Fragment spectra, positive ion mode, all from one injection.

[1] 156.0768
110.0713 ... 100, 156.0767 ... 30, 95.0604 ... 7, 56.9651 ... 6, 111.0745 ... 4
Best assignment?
C6H9N3O2, seen as [M+H]+; assigned to histidine, NC(Cc1c[nH]cn1)C(=O)O. It comes off at 15 s.
Chance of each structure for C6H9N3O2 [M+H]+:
  histidine, NC(Cc1c[nH]cn1)C(=O)O: 0.90
  something else: 0.10
Assigned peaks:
  m/z 156.0767 precursor
  m/z 110.0713 C5H8N3+ histidine immonium
  m/z 95.0604 C5H7N2+ (loss of CH3NO2)

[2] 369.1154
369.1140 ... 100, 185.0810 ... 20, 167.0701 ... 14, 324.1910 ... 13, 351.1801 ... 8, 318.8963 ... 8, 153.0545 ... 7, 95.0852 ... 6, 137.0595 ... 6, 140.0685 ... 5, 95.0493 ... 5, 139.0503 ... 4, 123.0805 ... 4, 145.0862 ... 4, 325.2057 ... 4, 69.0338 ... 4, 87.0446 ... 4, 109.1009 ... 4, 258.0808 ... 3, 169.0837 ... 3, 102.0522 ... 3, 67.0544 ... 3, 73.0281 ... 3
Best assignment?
The ion is C15H22NaO9+. It comes off at 102 s.
Chance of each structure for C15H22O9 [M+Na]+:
  aucubin, OCC1=CC(O)C2C=COC(OC3OC(CO)C(O)C(O)C3O)C12: 0.19
  OCC1OC(OC2OC=CC3CC4OC4(CO)C32)C(O)C(O)C1O: 0.11
  something else: 0.70
Assigned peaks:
  m/z 369.1140 precursor
  m/z 185.0810 C9H13O4+ (loss of C6H9NaO5)
  m/z 169.0837 C7H14NaO3+
  m/z 167.0701 C9H11O3+
  m/z 153.0545 C8H9O3+
  m/z 145.0862 C7H13O3+
  m/z 137.0595 C8H9O2+
  m/z 123.0805 C8H11O+
  m/z 109.1009 C8H13+
  m/z 95.0852 C7H11+
  m/z 95.0493 C6H7O+
  m/z 87.0446 C4H7O2+
  m/z 73.0281 C3H5O2+
  m/z 69.0338 C4H5O+
  m/z 67.0544 C5H7+

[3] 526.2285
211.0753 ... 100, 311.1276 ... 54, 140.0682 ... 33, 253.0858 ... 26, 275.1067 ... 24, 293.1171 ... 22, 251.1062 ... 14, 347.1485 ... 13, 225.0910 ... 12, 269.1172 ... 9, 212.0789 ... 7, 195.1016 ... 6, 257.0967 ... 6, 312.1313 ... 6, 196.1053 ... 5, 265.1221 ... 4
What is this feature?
Ion C25H36NO11+, likely [M+NH4]+ of C25H32O11; structure open. It comes off at 146 s.
Assigned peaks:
  m/z 347.1485 C19H23O6+ (loss of C6H13NO5)
  m/z 275.1067 C19H15O2+
  m/z 269.1172 C17H17O3+
  m/z 265.1221 C18H17O2+
  m/z 257.0967 C19H13O+
  m/z 253.0858 C16H13O3+
  m/z 251.1062 C17H15O2+
  m/z 225.0910 C15H13O2+
  m/z 211.0753 C14H11O2+
  m/z 195.1016 C11H15O3+

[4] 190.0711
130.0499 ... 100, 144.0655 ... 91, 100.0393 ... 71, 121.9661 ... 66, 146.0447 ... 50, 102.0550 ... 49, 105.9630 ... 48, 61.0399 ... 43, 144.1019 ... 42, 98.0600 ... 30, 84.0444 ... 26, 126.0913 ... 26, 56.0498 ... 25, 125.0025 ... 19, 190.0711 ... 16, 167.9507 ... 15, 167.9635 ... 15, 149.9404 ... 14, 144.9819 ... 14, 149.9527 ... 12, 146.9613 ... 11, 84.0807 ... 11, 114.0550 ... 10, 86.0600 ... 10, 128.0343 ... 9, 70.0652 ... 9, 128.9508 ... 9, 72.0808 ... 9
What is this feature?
Ion C7H12NO5+, likely [M+H]+ of C7H11NO5; structure open. Likely class: Carboxylic acids and derivatives. It comes off at 21 s.
Assigned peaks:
  m/z 190.0711 precursor
  m/z 146.0447 C5H8NO4+ (loss of C2H4O)
  m/z 144.0655 C6H10NO3+ (loss of CH2O2)
  m/z 130.0499 C5H8NO3+ (loss of C2H4O2)
  m/z 128.0343 C5H6NO3+ (loss of C2H6O2)
  m/z 114.0550 C5H8NO2+ (loss of C2H4O3)
  m/z 102.0550 C4H8NO2+ (loss of C3H4O3)
  m/z 100.0393 C4H6NO2+ (loss of C3H6O3)
  m/z 98.0600 C5H8NO+ (loss of C2H4O4)
  m/z 86.0600 C4H8NO+ (loss of C3H4O4)
  m/z 84.0807 C5H10N+ (loss of C2H2O5)
  m/z 84.0444 C4H6NO+ (loss of C3H6O4)
  m/z 72.0808 C4H10N+ (loss of C3H2O5)
  m/z 70.0652 C4H8N+ (loss of C3H4O5)
  m/z 56.0498 C3H6N+ (loss of C4H6O5)

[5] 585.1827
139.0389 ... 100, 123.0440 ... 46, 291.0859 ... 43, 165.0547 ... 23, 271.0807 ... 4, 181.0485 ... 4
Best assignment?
Ion C26H33O15+, likely [M+H]+ of C26H32O15; structure open. Likely class: Flavonoids. It comes off at 69 s.
Assigned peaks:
  m/z 291.0859 C15H15O6+
  m/z 271.0807 C12H15O7+
  m/z 181.0485 C9H9O4+
  m/z 165.0547 C9H9O3+
  m/z 139.0389 C7H7O3+
  m/z 123.0440 C7H7O2+

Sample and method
Source given for the study: built environment
Mass spectrometer: Q Exactive
Setting: office building
Method: C18 positive ESI Q Exactive Plus
Surface location: stair_handrail
Material: metal surface swab
Extract: 50% ethanol
Data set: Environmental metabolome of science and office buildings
